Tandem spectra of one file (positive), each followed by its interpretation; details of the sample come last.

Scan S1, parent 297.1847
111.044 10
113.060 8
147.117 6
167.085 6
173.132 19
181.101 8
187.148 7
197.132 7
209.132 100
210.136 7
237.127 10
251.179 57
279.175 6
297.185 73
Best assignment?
C20H25O2+; most likely C20H24O2 as [M+H]+. No structure assigned. Elutes at 268 s.
Assigned peaks: 111.044 C6H7O2+ (loss of C14H18); 113.060 C6H9O2+ (loss of C14H16); 147.117 C11H15+ (loss of C9H10O2); 167.085 C13H11+ (loss of C7H14O2); 173.132 C13H17+ (loss of C7H8O2); 181.101 C14H13+ (loss of C6H12O2); 187.148 C14H19+ (loss of C6H6O2); 197.132 C15H17+ (loss of C5H8O2); 209.132 C16H17+ (loss of C4H8O2); 237.127 C17H17O+ (loss of C3H8O); 251.179 C19H23+ (loss of CH2O2); 279.175 C20H23O+ (loss of H2O); 297.185 C20H25O2+ (precursor)
Structure candidates for C20H24O2 [M+H]+, most likely first: CC(C)c1ccc2c(c1)CCC1C3=C(CCC21C)C(=O)OC3 (0.44); something else (0.56)

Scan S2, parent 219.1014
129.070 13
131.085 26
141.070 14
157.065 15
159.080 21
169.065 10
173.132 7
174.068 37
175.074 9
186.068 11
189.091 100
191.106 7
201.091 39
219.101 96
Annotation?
The ion is C13H15O3+. Elutes at 259 s.
Assigned peaks: 129.070 C10H9+ (loss of C3H6O3); 131.085 C10H11+ (loss of C3H4O3); 141.070 C11H9+ (loss of C2H6O3); 157.065 C11H9O+ (loss of C2H6O2); 159.080 C11H11O+ (loss of C2H4O2); 169.065 C12H9O+ (loss of CH6O2); 174.068 C11H10O2+•; 186.068 C12H10O2+•; 189.091 C12H13O2+ (loss of CH2O); 191.106 C12H15O2+ (loss of CO); 201.091 C13H13O2+ (loss of H2O); 219.101 C13H15O3+ (precursor)

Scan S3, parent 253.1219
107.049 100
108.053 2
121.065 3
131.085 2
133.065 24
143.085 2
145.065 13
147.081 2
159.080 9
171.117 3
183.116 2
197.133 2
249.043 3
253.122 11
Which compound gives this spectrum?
The ion is C17H17O2+. Elutes at 255 s.
Assigned peaks: 107.049 C7H7O+ (loss of C10H10O); 133.065 C9H9O+ (loss of C8H8O); 145.065 C10H9O+ (loss of C7H8O); 159.080 C11H11O+ (loss of C6H6O); 253.122 C17H17O2+ (precursor)

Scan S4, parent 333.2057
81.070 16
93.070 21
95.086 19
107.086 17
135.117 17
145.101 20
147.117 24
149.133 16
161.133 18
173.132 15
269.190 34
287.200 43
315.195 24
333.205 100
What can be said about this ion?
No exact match. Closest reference: a known compound, C=CC1(C)CC(O)C2(CCC3C(C)(C(=O)O)CCCC3(C)C2=O)C1 ([M+H]+ 335.2217), shifted by -2.0157 (-H2). Ion C20H29O4+, neutral C20H28O4. The link is tentative. Elutes at 255 s.
Assigned peaks: 107.086 C8H11+; 135.117 C10H15+ (loss of C10H14O4); 145.101 C11H13+ (loss of C9H16O4); 147.117 C11H15+ (loss of C9H14O4); 149.133 C11H17+ (loss of C9H12O4); 161.133 C12H17+ (loss of C8H12O4); 173.132 C13H17+ (loss of C7H12O4); 269.190 C19H25O+ (loss of CH2O2 + H2O); 287.200 C19H27O2+ (loss of CH2O2); 315.195 C20H27O3+ (loss of H2O); 333.205 C20H29O4+ (precursor)

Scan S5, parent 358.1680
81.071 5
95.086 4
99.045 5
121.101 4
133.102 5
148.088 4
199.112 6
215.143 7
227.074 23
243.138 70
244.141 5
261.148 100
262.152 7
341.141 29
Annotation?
The ion is C17H28NO5S+. Elutes at 264 s.
Assigned peaks: 81.071 C6H9+; 95.086 C7H11+; 99.045 C5H7O2+; 121.101 C9H13+; 133.102 C10H13+; 199.112 C14H15O+ (loss of C3H13NO4S); 215.143 C15H19O+ (loss of C2H9NO4S); 227.074 C11H15O3S+ (loss of C6H13NO2); 243.138 C16H19O2+ (loss of CH9NO3S); 261.148 C16H21O3+ (loss of CH7NO2S); 341.141 C17H25O5S+ (loss of NH3)

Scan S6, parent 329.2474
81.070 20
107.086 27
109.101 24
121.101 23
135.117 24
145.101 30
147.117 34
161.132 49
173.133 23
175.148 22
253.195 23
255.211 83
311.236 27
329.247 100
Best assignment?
The ion is C22H33O2+. Likely class: Steroids and steroid derivatives. Elutes at 269 s.
Assigned peaks: 81.070 C6H9+; 107.086 C8H11+; 109.101 C8H13+; 121.101 C9H13+; 135.117 C10H15+ (loss of C12H18O2); 145.101 C11H13+ (loss of C11H20O2); 147.117 C11H15+ (loss of C11H18O2); 161.132 C12H17+ (loss of C10H16O2); 173.133 C13H17+ (loss of C9H16O2); 175.148 C13H19+ (loss of C9H14O2); 253.195 C19H25+ (loss of C3H8O2); 255.211 C19H27+ (loss of C3H6O2); 329.247 C22H33O2+ (precursor)

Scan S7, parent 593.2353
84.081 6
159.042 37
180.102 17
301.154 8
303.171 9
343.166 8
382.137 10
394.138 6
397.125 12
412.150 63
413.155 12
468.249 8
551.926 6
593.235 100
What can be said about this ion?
Not annotated. Elutes at 258 s.

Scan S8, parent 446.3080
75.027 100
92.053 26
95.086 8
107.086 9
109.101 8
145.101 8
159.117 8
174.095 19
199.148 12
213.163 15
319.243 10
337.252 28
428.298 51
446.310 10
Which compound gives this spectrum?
Best ion formula, uncertain: C27H44NO2S+. Elutes at 275 s.
Assigned peaks: 75.027 C3H7S+; 92.053 C3H10NS+; 95.086 C7H11+; 107.086 C8H11+; 109.101 C8H13+; 145.101 C11H13+; 159.117 C12H15+; 174.095 C8H16NOS+; 199.148 C15H19+; 213.163 C16H21+; 319.243 C24H31+ (loss of C3H13NO2S); 337.252 C24H33O+ (loss of C3H11NOS); 428.298 C27H42NOS+ (loss of H2O); 446.310 C27H44NO2S+ (precursor)
Structure candidates, most likely first: CSCCNC(=O)CCC(C)C1CCC2C3C(O)C(O)C4CC(O)CCC4(C)C3CCC12C as [M+H-2H2O]+ (0.17); CSCCNC(=O)CCC(C)C1CCC2C3C(O)CC4CC(=O)CCC4(C)C3CCC12C as [M+H-H2O]+ (in silico) (0.06); something else (0.77)

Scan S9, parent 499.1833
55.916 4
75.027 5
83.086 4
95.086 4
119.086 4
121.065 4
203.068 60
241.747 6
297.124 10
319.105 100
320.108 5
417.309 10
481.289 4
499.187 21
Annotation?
No annotation. Elutes at 266 s.

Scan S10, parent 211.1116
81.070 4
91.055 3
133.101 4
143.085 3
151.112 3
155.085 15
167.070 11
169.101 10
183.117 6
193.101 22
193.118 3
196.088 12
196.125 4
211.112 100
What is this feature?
The ion is C15H15O+. Elutes at 266 s.
Assigned peaks: 81.070 C6H9+ (loss of C9H6O); 91.055 C7H7+ (loss of C8H8O); 143.085 C11H11+ (loss of C4H4O); 155.085 C12H11+ (loss of C3H4O); 169.101 C13H13+ (loss of C2H2O); 183.117 C14H15+ (loss of CO); 193.101 C15H13+ (loss of H2O); 196.088 C14H12O+•; 211.112 C15H15O+ (precursor)

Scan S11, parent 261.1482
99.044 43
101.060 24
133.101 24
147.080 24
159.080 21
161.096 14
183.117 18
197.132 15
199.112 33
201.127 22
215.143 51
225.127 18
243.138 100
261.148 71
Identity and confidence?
C16H21O3+; most likely C16H20O3 as [M+H]+. No structure assigned. Elutes at 256 s.
Assigned peaks: 99.044 C5H7O2+ (loss of C11H14O); 101.060 C5H9O2+ (loss of C11H12O); 133.101 C10H13+ (loss of C6H8O3); 147.080 C10H11O+ (loss of C6H10O2); 159.080 C11H11O+ (loss of C5H10O2); 161.096 C11H13O+ (loss of C5H8O2); 183.117 C14H15+ (loss of C2H6O3); 197.132 C15H17+ (loss of CH2O2 + H2O); 199.112 C14H15O+ (loss of C2H6O2); 201.127 C14H17O+ (loss of C2H4O2); 215.143 C15H19O+ (loss of CH2O2); 225.127 C16H17O+ (loss of 2 H2O); 243.138 C16H19O2+ (loss of H2O); 261.148 C16H21O3+ (precursor)
Structure candidates, most likely first: CC(O)C=CC1C=CC(=O)C1=CCCCCCC(=O)O as [M+H-H2O]+ (0.05); CC=CCC1C=CC(=O)C1=CCC1CCCC(=O)O1 as [M+H]+ (0.05); something else (0.90)

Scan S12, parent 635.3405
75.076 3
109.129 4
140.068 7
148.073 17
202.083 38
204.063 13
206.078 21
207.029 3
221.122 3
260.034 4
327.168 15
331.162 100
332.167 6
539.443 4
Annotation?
Not annotated. Elutes at 265 s.

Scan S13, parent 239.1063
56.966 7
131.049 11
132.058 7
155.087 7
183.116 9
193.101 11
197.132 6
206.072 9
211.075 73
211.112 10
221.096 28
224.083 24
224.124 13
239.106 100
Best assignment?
The ion is C16H15O2+. Elutes at 273 s.
Assigned peaks: 131.049 C9H7O+ (loss of C7H8O); 155.087 C12H11+ (loss of C4H4O2); 183.116 C14H15+ (loss of C2O2); 193.101 C15H13+ (loss of CH2O2); 206.072 C15H10O+•; 211.075 C14H11O2+ (loss of C2H4); 211.112 C15H15O+ (loss of CO); 221.096 C16H13O+ (loss of H2O); 224.083 C15H12O2+•; 239.106 C16H15O2+ (precursor)

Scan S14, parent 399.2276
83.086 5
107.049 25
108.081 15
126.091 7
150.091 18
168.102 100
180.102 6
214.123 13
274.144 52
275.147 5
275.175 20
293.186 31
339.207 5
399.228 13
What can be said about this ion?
C23H31N2O4+; most likely C23H30N2O4 as [M+H]+. No structure assigned. Elutes at 275 s.
Assigned peaks: 83.086 C6H11+; 107.049 C7H7O+; 108.081 C7H10N+; 126.091 C7H12NO+; 150.091 C9H12NO+; 168.102 C9H14NO2+; 180.102 C10H14NO2+; 214.123 C14H16NO+ (loss of C9H15NO3); 274.144 C16H20NO3+ (loss of C7H11NO); 275.175 C16H23N2O2+ (loss of C7H8O2); 293.186 C16H25N2O3+ (loss of C7H6O); 339.207 C21H27N2O2+ (loss of C2H4O2); 399.228 C23H31N2O4+ (precursor)

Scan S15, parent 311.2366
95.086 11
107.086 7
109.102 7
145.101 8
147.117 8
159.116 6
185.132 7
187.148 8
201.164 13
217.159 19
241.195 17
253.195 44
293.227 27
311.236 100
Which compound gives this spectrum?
The ion is C22H31O+. Elutes at 270 s.
Assigned peaks: 95.086 C7H11+; 107.086 C8H11+; 109.102 C8H13+; 145.101 C11H13+ (loss of C11H18O); 147.117 C11H15+ (loss of C11H16O); 159.116 C12H15+ (loss of C10H16O); 185.132 C14H17+ (loss of C8H14O); 187.148 C14H19+ (loss of C8H12O); 201.164 C15H21+ (loss of C7H10O); 217.159 C15H21O+ (loss of C7H10); 241.195 C18H25+ (loss of C4H6O); 253.195 C19H25+ (loss of C3H6O); 293.227 C22H29+ (loss of H2O); 311.236 C22H31O+ (precursor)

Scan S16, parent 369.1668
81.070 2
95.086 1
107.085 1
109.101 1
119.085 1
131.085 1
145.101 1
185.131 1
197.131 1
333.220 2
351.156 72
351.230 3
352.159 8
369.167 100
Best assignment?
The ion is C20H26NaO5+. Likely class: Prenol lipids. Elutes at 275 s.
Assigned peaks: 351.156 C20H24NaO4+ (loss of H2O); 369.167 C20H26NaO5+ (precursor)

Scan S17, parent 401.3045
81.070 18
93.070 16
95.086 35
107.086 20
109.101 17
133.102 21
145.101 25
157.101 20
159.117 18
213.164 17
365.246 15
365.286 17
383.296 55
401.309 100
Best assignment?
Not annotated. Elutes at 262 s.

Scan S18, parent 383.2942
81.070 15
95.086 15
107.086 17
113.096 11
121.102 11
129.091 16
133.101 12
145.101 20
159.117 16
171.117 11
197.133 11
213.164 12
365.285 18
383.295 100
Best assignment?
The ion is C26H39O2+. Likely class: Steroids and steroid derivatives. Elutes at 261 s.
Assigned peaks: 81.070 C6H9+; 95.086 C7H11+; 107.086 C8H11+; 113.096 C7H13O+; 121.102 C9H13+; 129.091 C7H13O2+; 133.101 C10H13+; 145.101 C11H13+; 159.117 C12H15+; 171.117 C13H15+; 197.133 C15H17+ (loss of C11H22O2); 213.164 C16H21+ (loss of C10H18O2); 365.285 C26H37O+ (loss of H2O); 383.295 C26H39O2+ (precursor)

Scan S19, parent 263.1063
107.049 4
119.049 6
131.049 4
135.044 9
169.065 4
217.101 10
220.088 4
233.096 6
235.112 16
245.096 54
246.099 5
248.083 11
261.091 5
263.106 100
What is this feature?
The ion is C18H15O2+. Elutes at 254 s.
Assigned peaks: 107.049 C7H7O+ (loss of C11H8O); 119.049 C8H7O+ (loss of C10H8O); 131.049 C9H7O+ (loss of C9H8O); 135.044 C8H7O2+ (loss of C10H8); 169.065 C12H9O+ (loss of C6H6O); 217.101 C17H13+ (loss of CH2O2); 233.096 C17H13O+ (loss of CH2O); 235.112 C17H15O+ (loss of CO); 245.096 C18H13O+ (loss of H2O); 248.083 C17H12O2+•; 263.106 C18H15O2+ (precursor)

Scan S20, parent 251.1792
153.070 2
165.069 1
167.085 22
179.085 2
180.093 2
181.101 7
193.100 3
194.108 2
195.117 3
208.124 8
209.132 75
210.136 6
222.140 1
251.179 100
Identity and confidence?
The ion is C19H23+. Elutes at 269 s.
Assigned peaks: 167.085 C13H11+ (loss of C6H12); 181.101 C14H13+ (loss of C5H10); 208.124 C16H16+•; 209.132 C16H17+ (loss of C3H6); 251.179 C19H23+ (precursor)

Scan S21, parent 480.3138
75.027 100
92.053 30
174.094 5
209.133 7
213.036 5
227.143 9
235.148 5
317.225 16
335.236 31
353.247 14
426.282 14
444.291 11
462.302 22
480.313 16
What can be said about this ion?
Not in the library, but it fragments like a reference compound (CSCCNC1CCC2(C)C(C1)CC(O)C1C2CC(O)C2(C)C(C(C)CCC(=O)O)CCC12) offset by -2.0157 = -H2. That gives C27H45NO4S ([M+H]+). The formula is firmer than the structure. Elutes at 275 s.
Assigned peaks: 75.027 C3H7S+; 92.053 C3H10NS+; 209.133 C16H17+; 227.143 C16H19O+; 335.236 C24H31O+ (loss of C3H15NO3S); 480.313 C27H46NO4S+ (precursor)

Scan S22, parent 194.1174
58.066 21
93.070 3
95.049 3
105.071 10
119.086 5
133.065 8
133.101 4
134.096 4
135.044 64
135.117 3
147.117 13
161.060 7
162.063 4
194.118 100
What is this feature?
The ion is C11H16NO2+. Elutes at 269 s.
Assigned peaks: 58.066 C3H8N+ (loss of C8H8O2); 93.070 C7H9+ (loss of C4H7NO2); 95.049 C6H7O+ (loss of C5H9NO); 105.071 C8H9+ (loss of C3H7NO2); 119.086 C9H11+ (loss of C2H5NO2); 133.065 C9H9O+ (loss of C2H7NO); 133.101 C10H13+ (loss of CH3NO2); 134.096 C9H12N+ (loss of C2H4O2); 135.044 C8H7O2+ (loss of C3H9N); 135.117 C10H15+ (loss of CHNO2); 194.118 C11H16NO2+ (precursor)

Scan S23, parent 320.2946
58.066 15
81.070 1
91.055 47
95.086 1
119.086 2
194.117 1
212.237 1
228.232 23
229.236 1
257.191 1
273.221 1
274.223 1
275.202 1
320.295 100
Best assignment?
C21H38NO+; most likely C21H38NO as [M]+. No structure assigned. Likely class: Benzene and substituted derivatives. Elutes at 267 s.
Assigned peaks: 58.066 C3H8N+; 91.055 C7H7+; 119.086 C9H11+; 228.232 C14H30NO+ (loss of C7H8); 320.295 C21H38NO+ (precursor)
Structure candidates for C21H38NO [M]+, most likely first: benzyl-(12-hydroxydodecyl)-dimethylazanium, C[N+](C)(CCCCCCCCCCCCO)Cc1ccccc1 (0.48); benzyl-(2-hydroxydodecyl)-dimethylazanium, CCCCCCCCCCC(O)C[N+](C)(C)Cc1ccccc1 (0.12); benzyl-(11-hydroxydodecyl)-dimethylazanium, CC(O)CCCCCCCCCC[N+](C)(C)Cc1ccccc1 (0.10); something else (0.30)

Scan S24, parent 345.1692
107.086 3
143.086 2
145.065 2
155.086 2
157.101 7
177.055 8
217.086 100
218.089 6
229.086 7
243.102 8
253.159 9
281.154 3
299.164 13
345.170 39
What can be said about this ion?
The ion is C20H25O5+. Likely class: Prenol lipids. Elutes at 276 s.
Assigned peaks: 157.101 C12H13+ (loss of C8H12O5); 177.055 C10H9O3+ (loss of C10H16O2); 217.086 C13H13O3+ (loss of C7H12O2); 229.086 C14H13O3+ (loss of C6H12O2); 243.102 C15H15O3+ (loss of C5H10O2); 253.159 C18H21O+ (loss of C2H4O4); 299.164 C19H23O3+ (loss of CH2O2); 345.170 C20H25O5+ (precursor)

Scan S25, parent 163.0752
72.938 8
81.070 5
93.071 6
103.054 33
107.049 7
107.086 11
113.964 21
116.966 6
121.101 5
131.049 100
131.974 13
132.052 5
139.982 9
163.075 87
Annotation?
The ion is C10H11O2+. Elutes at 269 s.
Assigned peaks: 81.070 C6H9+ (loss of C4H2O2); 93.071 C7H9+ (loss of C3H2O2); 103.054 C8H7+ (loss of C2H4O2); 107.049 C7H7O+ (loss of C3H4O); 107.086 C8H11+ (loss of C2O2); 131.049 C9H7O+ (loss of CH4O); 163.075 C10H11O2+ (precursor)
Structure candidates for C10H12O3 [M+H-H2O]+, most likely first: Coniferyl alcohol, COc1cc(C=CCO)ccc1O (0.11); something else (0.89)

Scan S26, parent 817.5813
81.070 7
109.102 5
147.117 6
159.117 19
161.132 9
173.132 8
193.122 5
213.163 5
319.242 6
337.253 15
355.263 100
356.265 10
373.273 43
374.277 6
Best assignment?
The ion is C48H81O10+. Likely class: Steroids and steroid derivatives. Elutes at 272 s.
Assigned peaks: 81.070 C6H9+; 109.102 C8H13+; 147.117 C11H15+; 159.117 C12H15+; 161.132 C12H17+; 173.132 C13H17+; 193.122 C12H17O2+; 213.163 C16H21+; 319.242 C24H31+; 337.253 C24H33O+; 355.263 C24H35O2+; 373.273 C24H37O3+
Structure candidates for C24H40O5 [2M+H]+, most likely first: Muricholic acid, CC(CCC(=O)O)C1CCC2C3C(O)C(O)C4CC(O)CCC4(C)C3CCC12C (0.30); something else (0.70)

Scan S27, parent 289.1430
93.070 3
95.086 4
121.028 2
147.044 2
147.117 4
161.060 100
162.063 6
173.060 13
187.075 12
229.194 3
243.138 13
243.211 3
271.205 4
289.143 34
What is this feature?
The ion is C17H21O4+. Likely class: Prenol lipids. Elutes at 261 s.
Assigned peaks: 147.117 C11H15+ (loss of C6H6O4); 161.060 C10H9O2+ (loss of C7H12O2); 173.060 C11H9O2+ (loss of C6H12O2); 187.075 C12H11O2+ (loss of C5H10O2); 243.138 C16H19O2+ (loss of CH2O2); 289.143 C17H21O4+ (precursor)

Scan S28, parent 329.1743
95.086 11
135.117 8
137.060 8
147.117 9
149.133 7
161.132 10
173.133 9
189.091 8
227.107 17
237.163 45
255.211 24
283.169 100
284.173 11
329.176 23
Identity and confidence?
The ion is C20H25O4+. Elutes at 267 s.
Assigned peaks: 95.086 C7H11+; 135.117 C10H15+ (loss of C10H10O4); 137.060 C8H9O2+ (loss of C12H16O2); 147.117 C11H15+ (loss of C9H10O4); 149.133 C11H17+ (loss of C9H8O4); 161.132 C12H17+ (loss of C8H8O4); 173.133 C13H17+ (loss of C7H8O4); 189.091 C12H13O2+ (loss of C8H12O2); 227.107 C15H15O2+ (loss of C5H10O2); 237.163 C18H21+ (loss of C2H4O4); 283.169 C19H23O2+ (loss of CH2O2); 329.176 C20H25O4+ (precursor)

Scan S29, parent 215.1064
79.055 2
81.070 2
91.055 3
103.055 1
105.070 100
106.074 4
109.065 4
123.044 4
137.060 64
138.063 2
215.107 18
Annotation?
The ion is C14H15O2+. Likely class: Stilbenes. Elutes at 273 s.
Assigned peaks: 105.070 C8H9+ (loss of C6H6O2); 109.065 C7H9O+ (loss of C7H6O); 123.044 C7H7O2+ (loss of C7H8); 137.060 C8H9O2+ (loss of C6H6); 215.107 C14H15O2+ (precursor)

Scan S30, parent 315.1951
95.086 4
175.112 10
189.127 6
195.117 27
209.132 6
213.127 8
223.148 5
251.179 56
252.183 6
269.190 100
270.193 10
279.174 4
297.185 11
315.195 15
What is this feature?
The ion is C20H27O3+. Likely class: Prenol lipids. Elutes at 275 s.
Assigned peaks: 175.112 C12H15O+ (loss of C8H12O2); 189.127 C13H17O+ (loss of C7H10O2); 195.117 C15H15+ (loss of C5H12O3); 209.132 C16H17+ (loss of C4H10O3); 213.127 C15H17O+ (loss of C5H10O2); 223.148 C17H19+ (loss of C3H8O3); 251.179 C19H23+ (loss of CH2O2 + H2O); 269.190 C19H25O+ (loss of CH2O2); 297.185 C20H25O2+ (loss of H2O); 315.195 C20H27O3+ (precursor)

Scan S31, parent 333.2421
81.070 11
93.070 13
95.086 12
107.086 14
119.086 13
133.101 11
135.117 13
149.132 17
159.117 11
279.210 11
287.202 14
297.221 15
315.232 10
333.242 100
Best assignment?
C21H33O3+; most likely C21H32O3 as [M+H]+. No structure assigned. Elutes at 258 s.
Assigned peaks: 81.070 C6H9+; 93.070 C7H9+; 95.086 C7H11+; 107.086 C8H11+; 119.086 C9H11+; 133.101 C10H13+; 135.117 C10H15+ (loss of C11H18O3); 149.132 C11H17+ (loss of C10H16O3); 159.117 C12H15+ (loss of C9H18O3); 287.202 C19H27O2+ (loss of C2H6O); 297.221 C21H29O+ (loss of 2 H2O); 315.232 C21H31O2+ (loss of H2O); 333.242 C21H33O3+ (precursor)
Structure candidates, most likely first: Alfaxalone, CC(=O)C1CCC2C3CCC4CC(O)CCC4(C)C3C(=O)CC12C as [M+H]+ (0.11); oxymetholone, CC12CC(=CO)C(=O)CC1CCC1C2CCC2(C)C1CCC2(C)O as [M+H]+ (0.11); Tetrahydrodeoxycortisol, CC12CCC(O)CC1CCC1C2CCC2(C)C1CCC2(O)C(=O)CO as [M+H-H2O]+ (0.07); something else (0.71)

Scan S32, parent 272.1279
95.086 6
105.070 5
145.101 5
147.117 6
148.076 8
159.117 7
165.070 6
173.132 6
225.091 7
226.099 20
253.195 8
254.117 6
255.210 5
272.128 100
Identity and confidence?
The ion is C16H18NO3+. Elutes at 268 s.
Assigned peaks: 95.086 C7H11+ (loss of C9H7NO3); 105.070 C8H9+ (loss of C8H9NO3); 145.101 C11H13+ (loss of C5H5NO3); 147.117 C11H15+ (loss of C5H3NO3); 148.076 C9H10NO+ (loss of C7H8O2); 159.117 C12H15+ (loss of C4H3NO3); 165.070 C13H9+ (loss of C3H9NO3); 173.132 C13H17+ (loss of C3HNO3); 225.091 C15H13O2+ (loss of CH5NO); 226.099 C15H14O2+•; 254.117 C16H16NO2+ (loss of H2O); 272.128 C16H18NO3+ (precursor)

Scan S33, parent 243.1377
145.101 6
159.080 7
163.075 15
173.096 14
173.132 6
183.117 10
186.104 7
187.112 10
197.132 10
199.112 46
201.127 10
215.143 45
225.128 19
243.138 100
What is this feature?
The ion is C16H19O2+. Elutes at 257 s.
Assigned peaks: 145.101 C11H13+ (loss of C5H6O2); 159.080 C11H11O+ (loss of C5H8O); 163.075 C10H11O2+ (loss of C6H8); 173.096 C12H13O+ (loss of C4H6O); 173.132 C13H17+ (loss of C3H2O2); 183.117 C14H15+ (loss of C2H4O2); 186.104 C13H14O+•; 187.112 C13H15O+ (loss of C3H4O); 197.132 C15H17+ (loss of CH2O2); 199.112 C14H15O+ (loss of C2H4O); 201.127 C14H17O+ (loss of C2H2O); 215.143 C15H19O+ (loss of CO); 225.128 C16H17O+ (loss of H2O); 243.138 C16H19O2+ (precursor)

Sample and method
Organism: Rattus norvegicus
MS platform: Q Exactive
Preparation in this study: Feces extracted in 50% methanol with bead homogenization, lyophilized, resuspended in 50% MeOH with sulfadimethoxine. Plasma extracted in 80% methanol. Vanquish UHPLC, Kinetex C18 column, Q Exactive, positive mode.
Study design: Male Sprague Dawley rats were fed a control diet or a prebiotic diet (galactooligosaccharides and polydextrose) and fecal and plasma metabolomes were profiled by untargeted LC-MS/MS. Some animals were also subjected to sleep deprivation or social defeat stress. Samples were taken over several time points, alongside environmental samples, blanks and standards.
Material: feces
Extract: methanol-water methanol-water (1:1)
Latitude and longitude as deposited: 42.06 N, 87.67 W
Method: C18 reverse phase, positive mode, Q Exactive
Treatment: prebiotic diet (GOS and polydextrose)
Time: time point 2
Strain: Sprague Dawley
Dataset: ONR Primary - Stool and Plasma
